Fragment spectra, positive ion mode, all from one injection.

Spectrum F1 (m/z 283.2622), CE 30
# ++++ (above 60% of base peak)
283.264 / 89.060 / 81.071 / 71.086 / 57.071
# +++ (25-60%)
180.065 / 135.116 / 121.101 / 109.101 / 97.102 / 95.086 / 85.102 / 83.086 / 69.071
Ion formula C18H35O2+; adduct and structure open. It comes off at 397 s.
Fragment ions: m/z 57.071 C4H9+; m/z 69.071 C5H9+; m/z 71.086 C5H11+; m/z 81.071 C6H9+; m/z 83.086 C6H11+; m/z 85.102 C6H13+; m/z 95.086 C7H11+; m/z 97.102 C7H13+; m/z 109.101 C8H13+; m/z 121.101 C9H13+; m/z 283.264 C18H35O2+ (precursor)

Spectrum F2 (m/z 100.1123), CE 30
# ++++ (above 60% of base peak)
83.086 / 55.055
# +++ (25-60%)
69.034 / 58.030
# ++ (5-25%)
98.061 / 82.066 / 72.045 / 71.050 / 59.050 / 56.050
Ion formula C6H14N+; adduct and structure open. It comes off at 392 s.
Fragment ions: m/z 55.055 C4H7+; m/z 56.050 C3H6N+; m/z 83.086 C6H11+

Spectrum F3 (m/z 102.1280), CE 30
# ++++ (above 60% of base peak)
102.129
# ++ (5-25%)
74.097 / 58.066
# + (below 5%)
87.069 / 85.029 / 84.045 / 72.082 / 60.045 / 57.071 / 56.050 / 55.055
Ion C6H16N+, likely [M+H]+ of C6H15N; structure open. Class: Organonitrogen compounds. It comes off at 344 s.
Fragment ions: m/z 55.055 C4H7+; m/z 57.071 C4H9+; m/z 58.066 C3H8N+; m/z 72.082 C4H10N+; m/z 74.097 C4H12N+; m/z 102.129 C6H16N+ (precursor)
Ranked candidates for C6H15N [M+H]+: Triethylamine, CCN(CC)CC 0.52; hexylamine, CCCCCCN 0.05; something else 0.43

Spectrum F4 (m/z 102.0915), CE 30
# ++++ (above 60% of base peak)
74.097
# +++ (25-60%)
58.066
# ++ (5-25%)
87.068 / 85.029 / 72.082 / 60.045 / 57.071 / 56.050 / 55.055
Ion formula C5H12NO+; adduct and structure open. It comes off at 389 s.
Fragment ions: m/z 55.055 C4H7+; m/z 56.050 C3H6N+; m/z 57.071 C4H9+; m/z 58.066 C3H8N+; m/z 60.045 C2H6NO+; m/z 72.082 C4H10N+; m/z 74.097 C4H12N+

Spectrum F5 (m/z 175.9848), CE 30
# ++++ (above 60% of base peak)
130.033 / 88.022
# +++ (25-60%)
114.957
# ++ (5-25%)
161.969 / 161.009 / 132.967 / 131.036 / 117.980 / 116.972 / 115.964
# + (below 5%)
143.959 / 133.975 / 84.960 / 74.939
No confident match or formula. It comes off at 343 s.

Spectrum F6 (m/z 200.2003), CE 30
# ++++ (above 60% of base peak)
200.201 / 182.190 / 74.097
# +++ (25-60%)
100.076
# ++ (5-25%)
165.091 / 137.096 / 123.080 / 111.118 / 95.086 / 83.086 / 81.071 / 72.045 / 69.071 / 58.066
Ion formula C12H26NO+; adduct and structure open. It comes off at 397 s.
Fragment ions: m/z 58.066 C3H8N+; m/z 69.071 C5H9+; m/z 72.045 C3H6NO+; m/z 74.097 C4H12N+; m/z 81.071 C6H9+; m/z 83.086 C6H11+; m/z 95.086 C7H11+; m/z 100.076 C5H10NO+; m/z 111.118 C8H15+; m/z 200.201 C12H26NO+ (precursor)

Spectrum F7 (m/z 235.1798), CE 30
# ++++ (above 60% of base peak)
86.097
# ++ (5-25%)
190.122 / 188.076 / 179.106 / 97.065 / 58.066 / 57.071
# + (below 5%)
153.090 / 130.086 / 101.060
Ion C14H23N2O+, likely [M+H]+ of C14H22N2O; structure open. It comes off at 345 s.
Fragment ions: m/z 57.071 C4H9+; m/z 58.066 C3H8N+; m/z 86.097 C5H12N+; m/z 97.065 C6H9O+

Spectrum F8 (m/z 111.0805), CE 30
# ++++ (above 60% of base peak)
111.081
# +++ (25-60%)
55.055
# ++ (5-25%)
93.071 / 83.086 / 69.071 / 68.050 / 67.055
Ion formula C7H11O+; adduct and structure open. It comes off at 393 s.
Fragment ions: m/z 55.055 C4H7+; m/z 67.055 C5H7+; m/z 69.071 C5H9+; m/z 83.086 C6H11+; m/z 93.071 C7H9+; m/z 111.081 C7H11O+ (precursor)
Ranked candidates for C7H12O2 [M+H-H2O]+: 2-heptenoic acid, CCCCC=CC(=O)O 0.13; 5-propyloxolan-2-one, CCCC1CCC(=O)O1 0.06; something else 0.81

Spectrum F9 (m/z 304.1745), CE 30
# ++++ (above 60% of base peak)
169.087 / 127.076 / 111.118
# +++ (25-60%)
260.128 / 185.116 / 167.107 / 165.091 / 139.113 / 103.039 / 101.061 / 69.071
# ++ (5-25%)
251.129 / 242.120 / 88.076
Ion formula C14H26NO6+; adduct and structure open. It comes off at 386 s.
Fragment ions: m/z 69.071 C5H9+; m/z 101.061 C5H9O2+; m/z 103.039 C4H7O3+; m/z 111.118 C8H15+; m/z 127.076 C7H11O2+; m/z 139.113 C9H15O+; m/z 165.091 C10H13O2+; m/z 167.107 C10H15O2+; m/z 169.087 C9H13O3+; m/z 251.129 C14H19O4+

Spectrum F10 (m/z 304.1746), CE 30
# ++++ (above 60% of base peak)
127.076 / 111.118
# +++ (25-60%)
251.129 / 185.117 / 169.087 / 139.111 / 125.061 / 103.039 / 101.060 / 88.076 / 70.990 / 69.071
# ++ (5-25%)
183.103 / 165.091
Ion formula C14H26NO6+; adduct and structure open. It comes off at 373 s.
Fragment ions: m/z 69.071 C5H9+; m/z 101.060 C5H9O2+; m/z 103.039 C4H7O3+; m/z 111.118 C8H15+; m/z 125.061 C7H9O2+; m/z 127.076 C7H11O2+; m/z 139.111 C9H15O+; m/z 165.091 C10H13O2+; m/z 169.087 C9H13O3+; m/z 183.103 C10H15O3+; m/z 251.129 C14H19O4+

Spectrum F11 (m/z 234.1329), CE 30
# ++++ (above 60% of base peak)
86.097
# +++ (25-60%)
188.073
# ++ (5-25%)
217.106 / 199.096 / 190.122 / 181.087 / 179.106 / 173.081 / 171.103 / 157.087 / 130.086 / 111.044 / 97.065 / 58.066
Ion formula C10H20NO5+; adduct and structure open. It comes off at 357 s.
Fragment ions: m/z 97.065 C6H9O+; m/z 111.044 C6H7O2+; m/z 157.087 C8H13O3+; m/z 171.103 C9H15O3+; m/z 173.081 C8H13O4+; m/z 181.087 C10H13O3+

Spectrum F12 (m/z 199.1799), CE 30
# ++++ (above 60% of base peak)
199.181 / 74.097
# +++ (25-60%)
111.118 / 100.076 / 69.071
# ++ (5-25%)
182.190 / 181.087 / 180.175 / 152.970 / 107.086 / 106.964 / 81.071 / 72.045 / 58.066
Ion C11H23N2O+, likely [M+H]+ of C11H22N2O; structure open. Class: Organic carbonic acids and derivatives. It comes off at 385 s.
Fragment ions: m/z 58.066 C3H8N+; m/z 69.071 C5H9+; m/z 72.045 C3H6NO+; m/z 74.097 C4H12N+; m/z 81.071 C6H9+; m/z 100.076 C5H10NO+; m/z 107.086 C8H11+; m/z 111.118 C8H15+; m/z 199.181 C11H23N2O+ (precursor)
Ranked candidates for C11H22N2O [M+H]+: 3-cyclohexyl-1,1-diethylurea, CCN(CC)C(=O)NC1CCCCC1 0.16; something else 0.84

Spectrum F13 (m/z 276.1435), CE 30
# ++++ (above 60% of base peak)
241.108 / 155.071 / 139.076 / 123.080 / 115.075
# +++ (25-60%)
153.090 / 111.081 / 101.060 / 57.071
Ion C12H22NO6+, likely [M+NH4]+ of C12H18O6; structure open. It comes off at 384 s.
Fragment ions: m/z 57.071 C4H9+; m/z 101.060 C5H9O2+; m/z 111.081 C7H11O+; m/z 115.075 C6H11O2+; m/z 123.080 C8H11O+; m/z 139.076 C8H11O2+; m/z 155.071 C8H11O3+; m/z 241.108 C12H17O5+

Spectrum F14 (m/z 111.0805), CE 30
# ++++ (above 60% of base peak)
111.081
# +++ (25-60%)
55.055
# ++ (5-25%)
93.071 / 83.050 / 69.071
Ion C7H11O+, likely [M+H]+ of C7H10O; structure open. It comes off at 382 s.
Fragment ions: m/z 55.055 C4H7+; m/z 69.071 C5H9+; m/z 83.050 C5H7O+; m/z 93.071 C7H9+; m/z 111.081 C7H11O+ (precursor)

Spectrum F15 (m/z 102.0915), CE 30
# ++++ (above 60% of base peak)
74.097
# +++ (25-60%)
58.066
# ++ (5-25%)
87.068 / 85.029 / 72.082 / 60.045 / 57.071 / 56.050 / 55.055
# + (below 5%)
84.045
Ion formula C5H12NO+; adduct and structure open. It comes off at 367 s.
Fragment ions: m/z 55.055 C4H7+; m/z 56.050 C3H6N+; m/z 57.071 C4H9+; m/z 58.066 C3H8N+; m/z 60.045 C2H6NO+; m/z 72.082 C4H10N+; m/z 74.097 C4H12N+

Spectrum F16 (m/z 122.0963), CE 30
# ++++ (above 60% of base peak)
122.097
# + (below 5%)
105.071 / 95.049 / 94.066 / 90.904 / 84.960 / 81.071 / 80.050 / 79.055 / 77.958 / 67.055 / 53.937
Ion formula C8H12N+; adduct and structure open. It comes off at 353 s.
Fragment ions: m/z 67.055 C5H7+; m/z 79.055 C6H7+; m/z 80.050 C5H6N+; m/z 81.071 C6H9+; m/z 94.066 C6H8N+; m/z 105.071 C8H9+; m/z 122.097 C8H12N+ (precursor)

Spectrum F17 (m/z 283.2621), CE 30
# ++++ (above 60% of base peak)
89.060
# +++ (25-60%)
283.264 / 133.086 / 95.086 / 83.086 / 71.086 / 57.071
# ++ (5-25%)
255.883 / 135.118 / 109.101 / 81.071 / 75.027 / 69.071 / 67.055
Ion formula C18H35O2+; adduct and structure open. It comes off at 383 s.
Fragment ions: m/z 57.071 C4H9+; m/z 67.055 C5H7+; m/z 69.071 C5H9+; m/z 71.086 C5H11+; m/z 81.071 C6H9+; m/z 83.086 C6H11+; m/z 95.086 C7H11+; m/z 109.101 C8H13+; m/z 135.118 C10H15+; m/z 283.264 C18H35O2+ (precursor)

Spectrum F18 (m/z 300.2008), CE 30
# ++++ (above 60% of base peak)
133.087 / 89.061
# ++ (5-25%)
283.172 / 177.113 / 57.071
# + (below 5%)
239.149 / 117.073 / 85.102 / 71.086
C12H26O7, seen as [M+NH4]+; assigned to Hexaethylene glycol, OCCOCCOCCOCCOCCOCCO. It comes off at 379 s.
Fragment ions: m/z 57.071 C4H9+; m/z 71.086 C5H11+; m/z 89.061 C4H9O2+; m/z 133.087 C6H13O3+
Ranked candidates for C12H26O7 [M+NH4]+: Hexaethylene glycol, OCCOCCOCCOCCOCCOCCO 0.92; something else 0.08

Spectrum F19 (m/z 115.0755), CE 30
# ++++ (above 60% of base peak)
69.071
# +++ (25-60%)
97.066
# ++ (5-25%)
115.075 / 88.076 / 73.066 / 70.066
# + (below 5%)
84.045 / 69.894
Ion C6H11O2+, likely [M+H]+ of C6H10O2; structure open. It comes off at 369 s.
Fragment ions: m/z 69.071 C5H9+; m/z 73.066 C4H9O+; m/z 97.066 C6H9O+; m/z 115.075 C6H11O2+ (precursor)

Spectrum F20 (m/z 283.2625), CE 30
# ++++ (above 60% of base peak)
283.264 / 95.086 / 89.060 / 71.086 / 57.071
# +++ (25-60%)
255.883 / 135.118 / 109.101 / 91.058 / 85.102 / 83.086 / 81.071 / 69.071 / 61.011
Ion formula C18H35O2+; adduct and structure open. It comes off at 355 s.
Fragment ions: m/z 57.071 C4H9+; m/z 69.071 C5H9+; m/z 71.086 C5H11+; m/z 81.071 C6H9+; m/z 83.086 C6H11+; m/z 85.102 C6H13+; m/z 95.086 C7H11+; m/z 109.101 C8H13+; m/z 135.118 C10H15+; m/z 283.264 C18H35O2+ (precursor)

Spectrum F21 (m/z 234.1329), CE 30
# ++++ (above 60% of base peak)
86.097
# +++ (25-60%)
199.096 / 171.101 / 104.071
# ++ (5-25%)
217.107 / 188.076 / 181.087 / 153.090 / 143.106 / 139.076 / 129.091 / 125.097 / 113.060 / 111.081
Ion formula C10H20NO5+; adduct and structure open. It comes off at 402 s.
Fragment ions: m/z 111.081 C7H11O+; m/z 113.060 C6H9O2+; m/z 125.097 C8H13O+; m/z 129.091 C7H13O2+; m/z 139.076 C8H11O2+; m/z 181.087 C10H13O3+

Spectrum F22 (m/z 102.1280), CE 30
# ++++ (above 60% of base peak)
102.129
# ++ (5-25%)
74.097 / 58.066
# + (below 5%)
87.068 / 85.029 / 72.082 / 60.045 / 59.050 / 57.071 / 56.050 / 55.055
Ion C6H16N+, likely [M+H]+ of C6H15N; structure open. Class: Organonitrogen compounds. It comes off at 355 s.
Fragment ions: m/z 55.055 C4H7+; m/z 58.066 C3H8N+; m/z 72.082 C4H10N+; m/z 74.097 C4H12N+; m/z 102.129 C6H16N+ (precursor)
Ranked candidates for C6H15N [M+H]+: Triethylamine, CCN(CC)CC 0.51; hexylamine, CCCCCCN 0.05; something else 0.44

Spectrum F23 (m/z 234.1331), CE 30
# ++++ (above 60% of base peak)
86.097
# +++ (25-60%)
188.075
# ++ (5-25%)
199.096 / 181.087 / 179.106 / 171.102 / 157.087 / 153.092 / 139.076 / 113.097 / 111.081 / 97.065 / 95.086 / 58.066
Ion formula C10H20NO5+; adduct and structure open. It comes off at 370 s.
Fragment ions: m/z 95.086 C7H11+; m/z 97.065 C6H9O+; m/z 111.081 C7H11O+; m/z 113.097 C7H13O+; m/z 139.076 C8H11O2+; m/z 153.092 C9H13O2+; m/z 157.087 C8H13O3+; m/z 171.102 C9H15O3+; m/z 181.087 C10H13O3+

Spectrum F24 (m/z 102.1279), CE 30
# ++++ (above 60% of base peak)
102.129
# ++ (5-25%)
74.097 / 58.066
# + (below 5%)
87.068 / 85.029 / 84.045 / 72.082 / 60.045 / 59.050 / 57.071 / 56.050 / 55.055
Ion C6H16N+, likely [M+H]+ of C6H15N; structure open. It comes off at 366 s.
Fragment ions: m/z 55.055 C4H7+; m/z 57.071 C4H9+; m/z 58.066 C3H8N+; m/z 72.082 C4H10N+; m/z 74.097 C4H12N+; m/z 102.129 C6H16N+ (precursor)
Ranked candidates for C6H15N [M+H]+: Triethylamine, CCN(CC)CC 0.51; hexylamine, CCCCCCN 0.05; something else 0.44

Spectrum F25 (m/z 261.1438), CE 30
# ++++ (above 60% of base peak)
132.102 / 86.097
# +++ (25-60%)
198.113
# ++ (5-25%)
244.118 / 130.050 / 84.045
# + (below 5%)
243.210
Neutral formula C11H20N2O5 ([M+H]+); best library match gamma-Glutamylleucine, SMILES CC(C)CC(NC(=O)CCC(N)C(=O)O)C(=O)O. Isomers are not excluded. It comes off at 354 s.
Fragment ions: m/z 84.045 C4H6NO+; m/z 86.097 C5H12N+; m/z 130.050 C5H8NO3+; m/z 132.102 C6H14NO2+; m/z 198.113 C10H16NO3+; m/z 244.118 C11H18NO5+

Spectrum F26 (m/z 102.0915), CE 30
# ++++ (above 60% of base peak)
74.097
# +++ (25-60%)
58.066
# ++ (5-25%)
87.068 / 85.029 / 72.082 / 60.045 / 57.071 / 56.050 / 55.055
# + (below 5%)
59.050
Ion formula C5H12NO+; adduct and structure open. It comes off at 341 s.
Fragment ions: m/z 55.055 C4H7+; m/z 56.050 C3H6N+; m/z 57.071 C4H9+; m/z 58.066 C3H8N+; m/z 60.045 C2H6NO+; m/z 72.082 C4H10N+; m/z 74.097 C4H12N+

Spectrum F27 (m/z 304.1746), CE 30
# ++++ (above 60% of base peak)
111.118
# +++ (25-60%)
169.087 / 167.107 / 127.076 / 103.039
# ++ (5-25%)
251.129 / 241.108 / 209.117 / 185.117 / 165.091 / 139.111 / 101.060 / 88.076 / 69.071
Ion C14H26NO6+, likely [M+NH4]+ of C14H22O6; structure open. It comes off at 363 s.
Fragment ions: m/z 69.071 C5H9+; m/z 101.060 C5H9O2+; m/z 103.039 C4H7O3+; m/z 111.118 C8H15+; m/z 127.076 C7H11O2+; m/z 139.111 C9H15O+; m/z 165.091 C10H13O2+; m/z 167.107 C10H15O2+; m/z 169.087 C9H13O3+; m/z 209.117 C12H17O3+; m/z 241.108 C12H17O5+; m/z 251.129 C14H19O4+

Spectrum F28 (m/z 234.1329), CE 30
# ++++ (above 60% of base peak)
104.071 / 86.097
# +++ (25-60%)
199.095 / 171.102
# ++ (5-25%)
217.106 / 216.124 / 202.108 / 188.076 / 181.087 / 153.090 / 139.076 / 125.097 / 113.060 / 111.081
Ion C10H20NO5+, likely [M+H]+ of C10H19NO5; structure open. It comes off at 392 s.
Fragment ions: m/z 86.097 C5H12N+; m/z 104.071 C4H10NO2+; m/z 111.081 C7H11O+; m/z 113.060 C6H9O2+; m/z 125.097 C8H13O+; m/z 139.076 C8H11O2+; m/z 171.102 C9H15O3+; m/z 181.087 C10H13O3+; m/z 202.108 C9H16NO4+; m/z 216.124 C10H18NO4+
Ranked candidates for C10H19NO5 [M+H]+: Methyl pantothenate, COC(=O)CCNC(=O)C(O)C(C)(C)CO 0.49; 4-aminobutanoyl (2R)-2,4-dihydroxy-3,3-dimethylbutanoate, CC(C)(CO)C(O)C(=O)OC(=O)CCCN 0.06; something else 0.45

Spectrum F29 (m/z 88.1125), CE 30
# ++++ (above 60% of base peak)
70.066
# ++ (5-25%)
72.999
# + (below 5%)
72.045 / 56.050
Unknown. It comes off at 375 s.

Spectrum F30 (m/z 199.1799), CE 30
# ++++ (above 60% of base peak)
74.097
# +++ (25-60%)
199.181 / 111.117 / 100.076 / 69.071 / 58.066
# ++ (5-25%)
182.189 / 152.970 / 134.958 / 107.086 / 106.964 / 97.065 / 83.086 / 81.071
Ion C11H23N2O+, likely [M+H]+ of C11H22N2O; structure open. It comes off at 362 s.
Fragment ions: m/z 58.066 C3H8N+; m/z 69.071 C5H9+; m/z 74.097 C4H12N+; m/z 81.071 C6H9+; m/z 83.086 C6H11+; m/z 97.065 C6H9O+; m/z 100.076 C5H10NO+; m/z 107.086 C8H11+; m/z 111.117 C8H15+; m/z 199.181 C11H23N2O+ (precursor)
Ranked candidates for C11H22N2O [M+H]+: 3-cyclohexyl-1,1-diethylurea, CCN(CC)C(=O)NC1CCCCC1 0.16; something else 0.84

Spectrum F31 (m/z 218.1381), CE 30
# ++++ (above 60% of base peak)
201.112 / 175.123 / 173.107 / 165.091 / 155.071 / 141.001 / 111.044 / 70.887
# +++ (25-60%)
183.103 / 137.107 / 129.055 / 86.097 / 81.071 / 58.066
Ion formula C10H20NO4+; adduct and structure open. It comes off at 352 s.
Fragment ions: m/z 81.071 C6H9+; m/z 111.044 C6H7O2+; m/z 129.055 C6H9O3+; m/z 155.071 C8H11O3+; m/z 165.091 C10H13O2+; m/z 183.103 C10H15O3+; m/z 201.112 C10H17O4+

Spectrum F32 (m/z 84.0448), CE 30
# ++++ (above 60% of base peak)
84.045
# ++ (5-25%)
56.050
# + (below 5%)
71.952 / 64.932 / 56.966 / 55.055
Not annotated. It comes off at 403 s.

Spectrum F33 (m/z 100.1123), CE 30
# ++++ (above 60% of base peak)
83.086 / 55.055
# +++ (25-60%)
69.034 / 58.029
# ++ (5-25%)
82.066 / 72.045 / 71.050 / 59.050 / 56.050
Ion formula C6H14N+; adduct and structure open. It comes off at 345 s.
Fragment ions: m/z 55.055 C4H7+; m/z 56.050 C3H6N+; m/z 83.086 C6H11+

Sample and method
Sample origin: Homo sapiens
Instrument: Agilent 6545 QTOF
Strain: MDA-MB-231
Material: breast cancer cells
Extract: 80% methanol
Genotype: KDM2B knockdown (shKDM2B)
Run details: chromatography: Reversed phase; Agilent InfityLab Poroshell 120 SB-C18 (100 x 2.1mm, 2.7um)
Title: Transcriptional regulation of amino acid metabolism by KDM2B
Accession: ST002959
